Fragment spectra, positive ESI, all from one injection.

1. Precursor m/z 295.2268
55.0185:42[C3H3O+] 55.0549:31[C4H7+] 57.0706:17[C4H9+] 67.0548:38[C5H7+] 69.0705:29[C5H9+] 71.0861:16[C5H11+] 79.0548:17[C6H7+] 81.0704:49[C6H9+] 83.0860:42[C6H11+] 85.1017:15[C6H13+] 91.0546:19[C7H7+] 93.0703:36[C7H9+] 95.0496:12[C6H7O+] 95.0859:35[C7H11+] 97.0652:13[C6H9O+] 97.1014:14[C7H13+] 105.0701:16[C8H9+] 107.0858:26[C8H11+] 109.1014:20[C8H13+] 111.0807:100[C7H11O+] 119.0855:18[C9H11+] 121.1012:27 133.1012:34[C10H13+] 135.1169:17[C10H15+] 147.1167:21[C11H15+] 151.1116:23[C10H15O+] 165.1274:27[C11H17O+] 277.2163:24[C18H29O2+]
Which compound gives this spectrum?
Level 4: C18H30O3 | [M+H]+. Eluted at 348 s.

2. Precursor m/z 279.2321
55.0549:5[C4H7+] 67.0548:88[C5H7+] 68.0580:4 69.0704:9[C5H9+] 79.0547:6[C6H7+] 81.0703:100[C6H9+] 82.0737:4 83.0858:8[C6H11+] 91.0546:3[C7H7+] 93.0701:11[C7H9+] 95.0858:95[C7H11+] 96.0889:4 97.1012:3[C7H13+] 107.0856:9[C8H11+] 109.1013:34[C8H13+] 119.0856:3[C9H11+] 121.1012:9 123.1168:17[C9H15+] 131.0855:6[C10H11+] 133.1011:3[C10H13+] 135.1167:7[C10H15+] 137.1324:11[C10H17+] 145.1013:3[C11H13+] 149.0960:3[C10H13O+] 149.1322:5[C11H17+] 159.1162:5 173.1322:7 279.2312:3[precursor]
Annotation?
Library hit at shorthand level: FA 18:3 | C18H30O2 | [M+H]+. Class: fatty acid. Eluted at 343 s.

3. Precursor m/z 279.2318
55.0549:6[C4H7+] 57.0706:6[C4H9+] 67.0548:82[C5H7+] 69.0704:12[C5H9+] 79.0547:7[C6H7+] 81.0703:100[C6H9+] 82.0736:5 83.0860:9[C6H11+] 91.0545:4[C7H7+] 93.0702:12[C7H9+] 95.0858:88[C7H11+] 96.0890:5 97.1016:5[C7H13+] 107.0857:11[C8H11+] 109.1013:37[C8H13+] 119.0857:4[C9H11+] 121.1012:12 123.1168:16[C9H15+] 131.0855:6[C10H11+] 133.1012:5[C10H13+] 135.1166:10[C10H15+] 137.1324:9[C10H17+] 145.1012:4[C11H13+] 147.1165:4[C11H15+] 149.0232:6 149.1322:6[C11H17+] 159.1167:5 173.1322:7
Best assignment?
FA 18:2;O, C18H32O3, [M+H-H2O]+ (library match). (fatty acid). Eluted at 340 s.

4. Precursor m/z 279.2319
55.0550:5[C4H7+] 57.0705:4[C4H9+] 67.0549:82[C5H7+] 69.0704:9[C5H9+] 79.0546:6[C6H7+] 81.0704:100[C6H9+] 83.0860:6[C6H11+] 93.0703:13[C7H9+] 95.0860:96[C7H11+] 96.0893:5 97.1015:4[C7H13+] 105.0700:3[C8H9+] 107.0859:11[C8H11+] 109.1015:30[C8H13+] 119.0857:4[C9H11+] 121.1013:13 123.1170:16[C9H15+] 131.0856:5[C10H11+] 133.1013:5[C10H13+] 135.0802:3[C9H11O+] 135.1170:9[C10H15+] 137.1326:9[C10H17+] 145.1010:4[C11H13+] 147.1165:3[C11H15+] 149.0960:4[C10H13O+] 149.1323:5[C11H17+] 159.1167:5 173.1326:9
Which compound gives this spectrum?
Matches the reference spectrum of FA 18:2;O: C18H32O3, ion [M+H-H2O]+. Only the carbons, unsaturation and extra oxygens of the chain are known. (fatty acid). Eluted at 347 s.

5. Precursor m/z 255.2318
55.0549:49[C4H7+] 57.0341:8[C3H5O+] 57.0706:95[C4H9+] 67.0547:31[C5H7+] 69.0705:100[C5H9+] 71.0495:8[C4H7O+] 71.0861:79[C5H11+] 72.0813:41 81.0704:73[C6H9+] 83.0860:90[C6H11+] 85.1017:33[C6H13+] 93.0702:42[C7H9+] 95.0859:77[C7H11+] 96.0891:8 97.0652:30[C6H9O+] 97.1015:80[C7H13+] 107.0860:49[C8H11+] 109.1015:36[C8H13+] 111.0808:19[C7H11O+] 111.1172:22[C8H15+] 121.1012:38 123.1171:26[C9H15+] 125.0962:20[C8H13O+] 135.1170:51[C10H15+] 139.1116:16[C9H15O+] 149.1327:32 163.1481:18 208.8845:9
Which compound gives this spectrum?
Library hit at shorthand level: FA 16:1 | C16H30O2 | [M+H]+. Double-bond position and branching are not determined. Compound class: fatty acid. Eluted at 348 s.

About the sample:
Organism or sample type: Euphorbiaceae
MS platform: Q-Exactive Plus
Preparation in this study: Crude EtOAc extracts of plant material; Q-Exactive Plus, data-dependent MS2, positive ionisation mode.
Extract: ethyl acetate
Method: Q-Exactive Plus, ddMS2, positive mode
Setting: New Caledonia
Material: plant crude extract
Dataset: New Caledonian Euphorbiaceae part1
